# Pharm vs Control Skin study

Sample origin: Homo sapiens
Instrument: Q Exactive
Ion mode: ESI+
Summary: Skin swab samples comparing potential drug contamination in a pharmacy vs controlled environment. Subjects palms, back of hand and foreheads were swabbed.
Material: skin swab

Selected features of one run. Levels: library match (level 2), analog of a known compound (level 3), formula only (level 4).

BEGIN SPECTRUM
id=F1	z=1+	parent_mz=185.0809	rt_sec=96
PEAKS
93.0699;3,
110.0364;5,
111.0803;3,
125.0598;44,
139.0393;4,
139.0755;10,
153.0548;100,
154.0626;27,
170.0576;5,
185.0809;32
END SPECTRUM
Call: Level 2: 3,4,5-Trimethoxyphenol | C9H12O4 | [M+H]+ | COc1cc(O)cc(OC)c1OC

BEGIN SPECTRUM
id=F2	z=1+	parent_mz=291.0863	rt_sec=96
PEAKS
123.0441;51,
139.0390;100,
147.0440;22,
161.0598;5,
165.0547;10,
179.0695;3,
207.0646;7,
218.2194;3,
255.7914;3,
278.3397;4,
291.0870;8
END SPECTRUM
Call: Putatively epicatechin (C15H14O6, [M+H]+): Oc1cc(O)c2c(c1)OC(c1ccc(O)c(O)c1)C(O)C2 Ambiguous: 3`,4,4`,5,7-Pentahydroxyflavan (Oc1cc(O)c2c(c1)OC(c1ccc(O)c(O)c1)CC2O) fits too.

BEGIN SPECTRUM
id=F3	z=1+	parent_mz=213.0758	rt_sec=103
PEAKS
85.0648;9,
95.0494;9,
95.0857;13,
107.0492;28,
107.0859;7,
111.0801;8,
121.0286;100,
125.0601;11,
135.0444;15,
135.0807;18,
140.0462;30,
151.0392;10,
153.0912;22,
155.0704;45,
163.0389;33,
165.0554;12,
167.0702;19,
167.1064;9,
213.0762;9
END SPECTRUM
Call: C10H13O5+; most likely C10H12O5 as [M+H]+. No structure assigned. Estimated probability 0.97.

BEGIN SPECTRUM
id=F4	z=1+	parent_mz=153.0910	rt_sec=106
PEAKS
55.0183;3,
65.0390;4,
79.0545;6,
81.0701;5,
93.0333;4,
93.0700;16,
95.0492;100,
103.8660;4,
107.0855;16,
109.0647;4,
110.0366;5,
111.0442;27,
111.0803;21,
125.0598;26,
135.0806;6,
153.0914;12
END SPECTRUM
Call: Ion formula C9H13O2+; adduct and structure open. Estimated probability 1.00.

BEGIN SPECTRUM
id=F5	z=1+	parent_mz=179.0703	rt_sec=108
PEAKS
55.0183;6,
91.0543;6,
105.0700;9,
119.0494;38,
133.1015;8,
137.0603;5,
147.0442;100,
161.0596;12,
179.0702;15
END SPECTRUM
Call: Formula C10H10O3, ion [M+H]+. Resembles Coniferyl aldehyde (COc1cc(C=CC=O)ccc1O) but not peak for peak; possibly an isomer.
